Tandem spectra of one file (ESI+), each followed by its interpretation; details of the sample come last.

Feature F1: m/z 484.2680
70.066:999[C4H8N+] 456.273:974[C23H34N7O3+] 484.268:826[C24H34N7O4+ (precursor)] 215.140:258[C10H19N2O3+] 86.097:186[C5H12N+] 141.102:182[C7H13N2O+] 153.103:180[C8H13N2O+] 183.124:150[C8H15N4O+] 217.134:142[C13H17N2O+] 181.098:126[C9H13N2O2+] 223.120:117[C10H15N4O2+] 183.150:106[C10H19N2O+] 180.077:103[C8H10N3O2+] 120.081:85[C8H10N+] 152.082:77[C7H10N3O+] 337.199:47[C15H25N6O3+] 71.069:46 439.247:45[C23H31N6O3+] 72.082:44[C4H10N+] 216.143:44 112.088:44[C5H10N3+]
Likely formula C24H33N7O4 ([M+H]+, ion C24H34N7O4+). Class: Carboxylic acids and derivatives. tR 572 s.

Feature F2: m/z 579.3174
466.232:999[C24H33N3NaO5+] 579.318:755[C30H44N4NaO6+ (precursor)] 319.163:699 70.066:613[C4H8N+] 86.097:298[C5H12N+] 229.155:184[C11H21N2O3+] 222.111:120[C10H17NNaO3+] 72.082:113[C4H10N+] 420.227:86[C23H31N3NaO3+] 271.061:72[C15H11O5+] 182.118:62[C10H16NO2+] 315.115:58 363.196:57 474.296:53[C24H41N3NaO5+] 278.271:52 246.758:52 186.125:51 292.978:49 199.189:49 292.797:49
Likely formula C30H44N4O6 ([M+Na]+, ion C30H44N4NaO6+). Class: Polypeptides. This ion alone may not settle the call. tR 578 s.

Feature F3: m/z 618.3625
180.077:999[C8H10N3O2+] 70.066:520[C4H8N+] 152.082:483[C7H10N3O+] 293.162:457 211.145:393[C11H19N2O2+] 183.150:315[C10H19N2O+] 110.072:217[C5H8N3+] 326.208:215[C16H28N3O4+] 116.071:189[C5H10NO2+] 86.097:112[C5H12N+] 229.155:109 503.298:50
Likely formula C30H47N7O7 ([M+H]+, ion C30H48N7O7+). Class: Polypeptides. tR 573 s.

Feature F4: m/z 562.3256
70.066:999[C4H8N+] 229.155:861[C11H21N2O3+] 155.082:287[C7H11N2O2+] 263.140:239[C14H19N2O3+] 127.087:192[C6H11N2O+] 86.097:191[C5H12N+] 334.177:176[C17H24N3O4+] 152.107:107[C9H14NO+] 562.325:57[C28H44N5O7+ (precursor)] 230.158:53 120.081:51[C8H10N+]
Likely formula C28H43N5O7 ([M+H]+, ion C28H44N5O7+). tR 562 s.

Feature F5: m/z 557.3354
70.066:999[C4H8N+] 182.118:631[C10H16NO2+] 154.123:519[C9H16NO+] 279.171:95[C15H23N2O3+]
The ion is C30H45N4O6+. Class: Polypeptides. tR 580 s.

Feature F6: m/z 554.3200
326.208:999[C16H28N3O4+] 70.066:735[C4H8N+] 229.155:616[C11H21N2O3+] 86.097:129[C5H12N+] 201.124:91[C9H17N2O3+] 116.071:88[C5H10NO2+] 126.056:56[C6H8NO2+] 98.061:44[C5H8NO+]
Likely formula C26H43N5O8 ([M+H]+, ion C26H44N5O8+). Class: Polypeptides. tR 576 s.
Possible structures for C26H43N5O8 [M+H]+ (probability): 0.11 CCC(C)C(NC(=O)C1CCCN1C(=O)C1CCCN1C(=O)C(NC(=O)C(N)CC(=O)O)C(C)CC)C(=O)O (in silico); 0.89 none of these

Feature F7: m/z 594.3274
594.328:999[C30H45N5NaO6+ (precursor)] 481.244:668[C24H34N4NaO5+] 334.174:322 70.066:263[C4H8N+] 435.239:75 237.121:68[C10H18N2NaO3+] 463.256:60 72.082:51[C4H10N+] 120.081:49[C8H10N+] 235.108:47 138.053:44[C5H9NNaO2+] 147.113:39[C6H15N2O2+] 169.134:37[C9H17N2O+] 155.082:36[C7H11N2O2+] 463.756:31 197.129:30[C10H17N2O2+] 86.097:27[C5H12N+]
Likely formula C30H45N5O6 ([M+Na]+, ion C30H45N5NaO6+). Class: Polypeptides. tR 566 s.
Possible structures for C30H45N5O6 [M+Na]+ (probability): 0.09 CCC(C)C(NC(=O)C(Cc1ccccc1)NC(=O)C1CCCN1C(=O)C1CCCN1C(=O)C(N)C(C)C)C(=O)O (in silico); 0.08 CC(C)CC(NC(=O)C(Cc1ccccc1)NC(=O)C1CCCN1C(=O)C1CCCN1C(=O)C(N)C(C)C)C(=O)O; 0.83 none of these

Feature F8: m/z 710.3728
229.155:999[C11H21N2O3+] 70.066:982[C4H8N+] 212.103:607[C9H14N3O3+] 440.251:264 86.097:225[C5H12N+] 167.082:124[C8H11N2O2+] 184.108:122[C8H14N3O2+]
Likely formula C32H51N7O11 ([M+H]+, ion C32H52N7O11+). Class: Peptidomimetics. tR 571 s.

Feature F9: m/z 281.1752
135.117:999[C10H15+] 263.165:434[C16H23O3+] 245.154:428[C16H21O2+] 185.133:426[C14H17+] 93.071:381[C7H9+] 161.133:365[C12H17+] 81.071:346[C6H9+] 95.086:338[C7H11+] 145.102:293[C11H13+] 119.086:264[C9H11+] 133.102:252[C10H13+] 281.175:249[C16H25O4+ (precursor)] 159.117:244[C12H15+] 107.086:230[C8H11+] 105.070:226[C8H9+] 175.149:220[C13H19+] 79.055:212[C6H7+] 113.024:186[C5H5O3+] 221.154:185[C14H21O2+] 203.144:183[C14H19O+] 199.149:170[C15H19+] 67.055:158[C5H7+] 131.086:133[C10H11+] 91.055:132[C7H7+] 227.144:131[C16H19O+] 143.086:130[C11H11+] 69.071:129[C5H9+] 117.070:126[C9H9+] 205.123:122[C13H17O2+] 109.102:120[C8H13+] 121.102:117[C9H13+] 177.128:111[C12H17O+] 157.102:109 85.029:105[C4H5O2+] 107.050:103[C7H7O+] 97.102:99[C7H13+]
Likely formula C16H24O4 ([M+H]+, ion C16H25O4+). tR 564 s.
Possible structures for C16H24O4 [M+H]+ (probability): 0.25 CC1CCCC=CC2CC(O)CC2C(O)C=CC(=O)O1; 0.75 none of these

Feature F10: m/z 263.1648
161.133:999[C12H17+] 245.154:918[C16H21O2+] 185.133:843[C14H17+] 263.165:778[C16H23O3+ (precursor)] 203.144:545[C14H19O+] 133.102:467[C10H13+] 135.117:455[C10H15+] 145.102:397[C11H13+] 159.117:294[C12H15+] 199.149:290[C15H19+] 93.071:289[C7H9+] 105.070:274[C8H9+] 131.086:273[C10H11+] 81.071:262[C6H9+] 119.086:251[C9H11+] 70.066:249 175.149:241[C13H19+] 227.144:233[C16H19O+] 143.086:218[C11H11+] 205.123:216[C13H17O2+] 95.086:209[C7H11+] 147.117:178[C11H15+] 91.055:171[C7H7+] 67.055:169[C5H7+] 120.081:167 107.086:162[C8H11+] 116.071:158 129.070:153[C10H9+] 157.102:152[C12H13+] 187.112:141[C13H15O+] 79.055:137[C6H7+] 117.070:129[C9H9+] 183.117:116[C14H15+] 217.159:112[C15H21O+] 169.101:109[C13H13+] 107.050:101[C7H7O+]
The ion is best explained as C16H23O3+. May be an in-source fragment of F9. tR 563 s.

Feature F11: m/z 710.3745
70.066:999[C4H8N+] 229.155:893[C11H21N2O3+] 212.104:568[C9H14N3O3+] 86.097:273[C5H12N+] 440.252:247 195.077:139[C9H11N2O3+] 167.082:122[C8H11N2O2+] 309.145:102[C15H21N2O5+] 183.150:43[C10H19N2O+]
Likely formula C32H51N7O11 ([M+H]+, ion C32H52N7O11+). Class: Peptidomimetics. tR 592 s.

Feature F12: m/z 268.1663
109.077:999[C6H9N2+] 241.155:702[C12H21N2O3+] 70.066:462[C4H8N+] 82.066:42[C5H8N+]
Likely formula C13H21N3O3 ([M+H]+, ion C13H22N3O3+). Class: Carboxylic acids and derivatives. tR 593 s.
Possible structures for C13H21N3O3 [M+H]+ (probability): 0.13 CC(C)CC(NC(=O)C1CCCN1CC#N)C(=O)O (in silico); 0.87 none of these

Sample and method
Organism: Bacillus amyloliquefaciens
Instrument: Q Exactive
Preparation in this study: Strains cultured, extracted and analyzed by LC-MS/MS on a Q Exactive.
Strain: GZYCT-4
Dataset: Tiny Earth JGI strains Batch 1
Accession: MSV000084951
